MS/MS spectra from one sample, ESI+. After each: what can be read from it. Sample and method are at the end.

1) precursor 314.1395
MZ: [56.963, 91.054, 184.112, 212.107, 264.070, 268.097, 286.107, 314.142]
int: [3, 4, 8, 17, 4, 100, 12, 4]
ann: [null, null, "C13H14N+", "C14H14NO+", null, "C16H14NO3+ loss of C2H6O", "C16H16NO4+ loss of C2H4", "precursor"]
ID: [M+H]+ of C18H19NO4: Coumarin 314, CCOC(=O)c1cc2cc3c4c(c2oc1=O)CCCN4CCC3, or an isomer much like it. It comes off at 3.0 min.
Ranked candidates for C18H19NO4 [M+H]+: Coumarin 314, CCOC(=O)c1cc2cc3c4c(c2oc1=O)CCCN4CCC3 (0.45); other (0.55)

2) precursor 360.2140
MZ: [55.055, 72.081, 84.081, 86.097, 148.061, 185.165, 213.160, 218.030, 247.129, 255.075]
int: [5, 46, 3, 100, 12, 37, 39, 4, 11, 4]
ann: ["C4H7+", "C4H10N+", null, "C5H12N+", "C5H10NO4+", "C10H21N2O+", "C11H21N2O2+", null, "C10H19N2O5+", null]
ID: Likely formula C16H29N3O6 ([M+H]+, ion C16H30N3O6+). It comes off at 3.0 min.
Ranked candidates for C16H29N3O6 [M+H]+: Ile-Val-Glu, CCC(C)C(N)C(=O)NC(C(=O)NC(CCC(=O)O)C(=O)O)C(C)C (0.48); Leu-Val-Glu, CC(C)CC(N)C(=O)NC(C(=O)NC(CCC(=O)O)C(=O)O)C(C)C (0.06); Val-Ile-Glu, CCC(C)C(NC(=O)C(N)C(C)C)C(=O)NC(CCC(=O)O)C(=O)O (0.04); other (0.42)

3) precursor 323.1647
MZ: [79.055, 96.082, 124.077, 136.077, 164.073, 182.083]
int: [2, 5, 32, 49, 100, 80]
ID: No annotation. It comes off at 4.3 min.

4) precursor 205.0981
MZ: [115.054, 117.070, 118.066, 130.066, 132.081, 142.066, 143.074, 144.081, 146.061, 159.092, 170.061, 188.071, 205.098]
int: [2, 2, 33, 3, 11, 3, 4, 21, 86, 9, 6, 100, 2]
ann: ["C9H7+ loss of C2H6N2O2", "C9H9+ loss of C2H4N2O2", "C8H8N+ (*c1c[nH]c2ccccc12)", "C9H8N+ indolylmethyl (quinolinium)", "C9H10N+ (*Cc1c[nH]c2ccccc12)", "C10H8N+ loss of CH5NO2", null, "C10H10N+ loss of CH3NO2", "C9H8NO+ loss of C2H5NO", "C10H11N2+ tryptophan immonium", "C11H8NO+ loss of H2O + NH3", "C11H10NO2+ loss of NH3", "precursor"]
ID: Putatively Tryptophan (C11H12N2O2, [M+H]+): NC(Cc1c[nH]c2ccccc12)C(=O)O. It comes off at 3.1 min.

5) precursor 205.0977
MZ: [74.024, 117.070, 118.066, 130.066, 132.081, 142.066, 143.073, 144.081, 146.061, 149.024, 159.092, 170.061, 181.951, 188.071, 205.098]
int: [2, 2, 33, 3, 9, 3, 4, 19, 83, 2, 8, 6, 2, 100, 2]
ann: ["C2H4NO2+", null, "C8H8N+ (*c1c[nH]c2ccccc12)", "C9H8N+ indolylmethyl (quinolinium)", "C9H10N+ (*Cc1c[nH]c2ccccc12)", "C10H8N+ loss of CH5NO2", null, "C10H10N+ loss of CH3NO2", "C9H8NO+ loss of C2H5NO", null, "C10H11N2+ tryptophan immonium", "C11H8NO+ loss of H2O + NH3", null, "C11H10NO2+ loss of NH3", "precursor"]
ID: C11H12N2O2, seen as [M+H]+. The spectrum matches Tryptophan, NC(Cc1c[nH]c2ccccc12)C(=O)O (MSI level 2). It comes off at 3.0 min.

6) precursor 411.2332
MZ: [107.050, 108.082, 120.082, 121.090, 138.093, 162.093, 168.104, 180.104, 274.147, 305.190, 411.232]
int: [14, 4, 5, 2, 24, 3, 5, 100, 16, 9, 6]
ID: No annotation. It comes off at 4.4 min.

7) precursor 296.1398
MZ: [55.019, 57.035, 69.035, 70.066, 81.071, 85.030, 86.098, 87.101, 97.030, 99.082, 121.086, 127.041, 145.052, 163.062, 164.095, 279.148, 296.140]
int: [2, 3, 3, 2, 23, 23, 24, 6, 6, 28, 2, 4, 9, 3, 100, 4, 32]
ann: [null, null, null, null, "C6H9+", "C4H5O2+", "C5H12N+", null, "C5H5O2+", "C6H11O+", null, null, null, null, "C9H12N2O+•", null, "precursor"]
ID: Best formula C17H17N3O2 as [M+H]+; not identified further. It comes off at 3.2 min.

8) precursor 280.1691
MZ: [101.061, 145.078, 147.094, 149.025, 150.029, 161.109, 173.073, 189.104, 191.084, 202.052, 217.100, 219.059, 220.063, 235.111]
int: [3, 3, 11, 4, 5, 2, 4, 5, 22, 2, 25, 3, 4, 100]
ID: No confident match or formula. It comes off at 4.3 min.

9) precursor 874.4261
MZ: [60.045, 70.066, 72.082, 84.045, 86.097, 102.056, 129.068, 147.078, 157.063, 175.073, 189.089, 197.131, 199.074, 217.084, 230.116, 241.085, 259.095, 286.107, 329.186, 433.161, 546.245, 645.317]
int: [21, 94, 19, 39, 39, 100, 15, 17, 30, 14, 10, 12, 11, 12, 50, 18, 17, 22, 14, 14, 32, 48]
ann: ["C2H6NO+", "C4H8N+", "C4H10N+", "C4H6NO+", "C5H12N+", "C4H8NO2+", null, "C8H9N3+•", null, "C7H7N6+", "C8H9N6+", null, "C9H7N6+", null, "C10H12N7+", null, null, null, null, null, null, null]
ID: Likely formula C36H59N9O16 ([M+H]+, ion C36H60N9O16+). It comes off at 3.8 min.

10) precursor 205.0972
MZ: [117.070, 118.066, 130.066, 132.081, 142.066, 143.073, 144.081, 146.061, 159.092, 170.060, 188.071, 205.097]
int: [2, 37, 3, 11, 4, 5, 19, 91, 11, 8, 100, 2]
ann: ["C9H9+ loss of C2H4N2O2", "C8H8N+ (*c1c[nH]c2ccccc12)", "C9H8N+ indolylmethyl (quinolinium)", "C9H10N+ (*Cc1c[nH]c2ccccc12)", "C10H8N+ loss of CH5NO2", null, "C10H10N+ loss of CH3NO2", "C9H8NO+ loss of C2H5NO", "C10H11N2+ tryptophan immonium", "C11H8NO+ loss of H2O + NH3", "C11H10NO2+ loss of NH3", "precursor"]
ID: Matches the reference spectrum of Tryptophan. Formula C11H12N2O2, ion [M+H]+, structure NC(Cc1c[nH]c2ccccc12)C(=O)O. It comes off at 3.1 min.

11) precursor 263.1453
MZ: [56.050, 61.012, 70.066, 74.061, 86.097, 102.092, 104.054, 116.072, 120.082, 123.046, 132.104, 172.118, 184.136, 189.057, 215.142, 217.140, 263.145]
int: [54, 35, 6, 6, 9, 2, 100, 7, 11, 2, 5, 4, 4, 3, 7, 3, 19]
ann: ["C3H6N+", "C2H5S+", "C4H8N+", "C3H8NO+", "C5H12N+", null, "C4H10NS+", "C5H10NO2+", "C8H10N+", null, null, null, null, null, null, null, "precursor"]
ID: Likely formula C11H22N2O3S ([M+H]+, ion C11H23N2O3S+). It comes off at 3.7 min.
Ranked candidates for C11H22N2O3S [M+H]+: methionylisoleucine, CCC(C)C(NC(=O)C(N)CCSC)C(=O)O (0.30); Met-Leu, CSCCC(N)C(=O)NC(CC(C)C)C(=O)O (0.17); other (0.53)

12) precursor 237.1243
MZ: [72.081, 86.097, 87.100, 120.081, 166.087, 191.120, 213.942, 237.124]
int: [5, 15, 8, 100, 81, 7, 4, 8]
ann: ["C4H10N+", "C5H12N+", null, "C8H10N+", "C9H12NO2+ loss of C3H5NO", "C11H15N2O+ loss of CH2O2", null, "precursor"]
ID: Likely formula C12H16N2O3 ([M+H]+, ion C12H17N2O3+). It comes off at 3.1 min.
Ranked candidates for C12H16N2O3 [M+H]+: Ala-phe, CC(N)C(=O)NC(Cc1ccccc1)C(=O)O (0.30); other (0.70)

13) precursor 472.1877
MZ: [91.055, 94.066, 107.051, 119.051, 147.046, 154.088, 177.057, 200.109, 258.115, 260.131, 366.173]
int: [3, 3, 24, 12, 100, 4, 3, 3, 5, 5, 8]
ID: No confident match or formula. It comes off at 4.8 min.

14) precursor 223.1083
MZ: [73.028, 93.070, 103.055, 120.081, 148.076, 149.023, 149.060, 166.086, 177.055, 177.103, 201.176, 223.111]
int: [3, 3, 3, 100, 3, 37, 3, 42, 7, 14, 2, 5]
ann: [null, null, null, "C8H10N+", null, "C8H5O3+ loss of C3H10N2", null, "C9H12NO2+ loss of C2H3NO", "C10H9O3+ loss of CH6N2", "C10H13N2O+ loss of CH2O2", null, null]
ID: [M+H]+ of C11H14N2O3: Glycyl-phenylalanine, NCC(=O)NC(Cc1ccccc1)C(=O)O, or an isomer much like it. It comes off at 3.0 min.
Ranked candidates for C11H14N2O3 [M+H]+: Glycyl-phenylalanine, NCC(=O)NC(Cc1ccccc1)C(=O)O (0.91); other (0.09)

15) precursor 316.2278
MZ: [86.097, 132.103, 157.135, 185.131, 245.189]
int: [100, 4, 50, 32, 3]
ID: Unassigned. It comes off at 4.2 min.

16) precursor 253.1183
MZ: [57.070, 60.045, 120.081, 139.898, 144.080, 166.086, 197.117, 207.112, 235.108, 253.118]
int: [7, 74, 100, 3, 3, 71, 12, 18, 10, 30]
ann: ["C4H9+", "C2H6NO+", "C8H10N+", null, "C10H10N+", "C9H12NO2+ loss of C3H5NO2", null, "C11H15N2O2+ loss of CH2O2", "C12H15N2O3+ loss of H2O", "precursor"]
ID: Formula C12H16N2O4, ion [M+H]+. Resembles Ser-phe (NC(CO)C(=O)NC(Cc1ccccc1)C(=O)O) but not peak for peak; possibly an isomer. It comes off at 3.0 min.

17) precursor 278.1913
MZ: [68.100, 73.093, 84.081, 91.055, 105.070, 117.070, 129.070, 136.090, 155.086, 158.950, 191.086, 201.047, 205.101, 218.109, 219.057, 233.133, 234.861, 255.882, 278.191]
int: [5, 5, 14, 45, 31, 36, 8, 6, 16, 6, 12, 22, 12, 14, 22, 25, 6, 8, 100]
ann: [null, null, "C5H10N+", "C7H7+", "C8H9+", "C9H9+", "C10H9+", null, "C12H11+", null, "C15H11+ loss of C5H13N", null, "C16H13+ loss of C4H11N", "C17H14+•", null, "C18H17+ loss of C2H7N", null, null, "precursor"]
ID: Ion formula C20H24N+; adduct and structure open. It comes off at 3.1 min.

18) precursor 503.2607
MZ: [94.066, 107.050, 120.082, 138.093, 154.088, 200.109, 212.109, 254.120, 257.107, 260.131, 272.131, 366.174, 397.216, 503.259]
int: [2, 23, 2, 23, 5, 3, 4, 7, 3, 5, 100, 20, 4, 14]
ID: No annotation. It comes off at 4.8 min.

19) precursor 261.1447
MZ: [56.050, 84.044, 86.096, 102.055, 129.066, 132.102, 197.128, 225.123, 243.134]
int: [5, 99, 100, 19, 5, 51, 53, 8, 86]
ann: ["C3H6N+", "C4H6NO+", "C5H12N+", "C4H8NO2+", "C5H9N2O2+", "C6H14NO2+", "C10H17N2O2+ loss of CH2O2 + H2O", "C11H17N2O3+ loss of 2 H2O", "C11H19N2O4+ loss of H2O"]
ID: Likely formula C11H20N2O5 ([M+H]+, ion C11H21N2O5+). It comes off at 2.9 min.
Ranked candidates for C11H20N2O5 [M+H]+: glutamylisoleucine, CCC(C)C(NC(=O)C(N)CCC(=O)O)C(=O)O (0.43); Glu-Leu, CC(C)CC(NC(=O)C(N)CCC(=O)O)C(=O)O (0.03); gamma-Glu-Ile, CCC(C)C(NC(=O)CCC(N)C(=O)O)C(=O)O (0.03); other (0.51)

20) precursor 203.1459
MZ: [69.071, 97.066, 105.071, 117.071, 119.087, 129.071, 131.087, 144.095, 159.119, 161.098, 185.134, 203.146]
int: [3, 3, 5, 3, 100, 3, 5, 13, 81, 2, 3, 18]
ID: Unassigned. It comes off at 4.4 min.

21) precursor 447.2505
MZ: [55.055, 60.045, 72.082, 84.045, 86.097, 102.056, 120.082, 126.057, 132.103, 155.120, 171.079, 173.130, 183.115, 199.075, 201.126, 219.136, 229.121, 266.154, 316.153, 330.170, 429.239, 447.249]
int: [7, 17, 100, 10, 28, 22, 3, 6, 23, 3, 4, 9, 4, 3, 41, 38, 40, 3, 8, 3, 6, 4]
ann: ["C4H7+", "C2H6NO+", "C4H10N+", "C4H6NO+", "C5H12N+", "C4H8NO2+", null, null, "C6H14NO2+", null, null, null, null, null, "C12H15N3+•", "C12H17N3O+•", "C13H15N3O+•", null, null, null, null, "precursor"]
ID: Likely formula C19H34N4O8 ([M+H]+, ion C19H35N4O8+). It comes off at 3.7 min.
Ranked candidates for C19H34N4O8 [M+H]+: CC(C)CC(NC(=O)C(CO)NC(=O)C(CCC(=O)O)NC(=O)C(N)C(C)C)C(=O)O (in silico) (0.19); other (0.81)

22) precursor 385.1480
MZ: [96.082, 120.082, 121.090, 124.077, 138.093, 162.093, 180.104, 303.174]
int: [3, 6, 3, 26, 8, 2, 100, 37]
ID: No annotation. It comes off at 4.7 min.

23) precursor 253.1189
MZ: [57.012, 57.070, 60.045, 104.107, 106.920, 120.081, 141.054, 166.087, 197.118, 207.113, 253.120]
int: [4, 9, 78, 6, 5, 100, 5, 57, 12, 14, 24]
ann: [null, "C4H9+", "C2H6NO+", null, null, "C8H10N+", "C7H9O3+", "C9H12NO2+ loss of C3H5NO2", "C11H17O3+ loss of CN2O", "C11H15N2O2+ loss of CH2O2", "precursor"]
ID: [M+H]+ of C12H16N2O4: Ser-phe, NC(CO)C(=O)NC(Cc1ccccc1)C(=O)O, or an isomer much like it. It comes off at 3.0 min.
Ranked candidates for C12H16N2O4 [M+H]+: Ser-phe, NC(CO)C(=O)NC(Cc1ccccc1)C(=O)O (0.91); other (0.09)

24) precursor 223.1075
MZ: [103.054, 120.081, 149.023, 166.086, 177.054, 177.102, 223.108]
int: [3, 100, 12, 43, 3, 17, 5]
ann: ["C8H7+", "C8H10N+ phenylalanine immonium", null, "C9H12NO2+ (*NC(Cc1ccccc1)C(=O)O)", null, "C10H13N2O+ loss of CH2O2", "precursor"]
ID: Neutral formula C11H14N2O3 ([M+H]+); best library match Glycyl-L-phenylalanine, SMILES NCC(=O)NC(Cc1ccccc1)C(=O)O. It comes off at 3.0 min.

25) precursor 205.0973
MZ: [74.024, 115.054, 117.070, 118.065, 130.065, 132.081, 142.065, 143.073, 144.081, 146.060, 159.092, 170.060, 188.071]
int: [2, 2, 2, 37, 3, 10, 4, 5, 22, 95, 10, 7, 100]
ann: ["C2H4NO2+", "C9H7+ loss of C2H6N2O2", "C9H9+ loss of C2H4N2O2", "C8H8N+ (*c1c[nH]c2ccccc12)", "C9H8N+ indolylmethyl (quinolinium)", "C9H10N+ (*Cc1c[nH]c2ccccc12)", "C10H8N+ loss of CH5NO2", null, "C10H10N+ loss of CH3NO2", "C9H8NO+ loss of C2H5NO", "C10H11N2+ tryptophan immonium", "C11H8NO+ loss of H2O + NH3", "C11H10NO2+ loss of NH3"]
ID: Tryptophan, C11H12N2O2, [M+H]+, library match (level 2). SMILES C(N)(Cc1c[nH]c2ccccc12)C(=O)O. It comes off at 3.0 min.

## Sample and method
Organism or sample type: Mus musculus
Instrument: Q Exactive
Data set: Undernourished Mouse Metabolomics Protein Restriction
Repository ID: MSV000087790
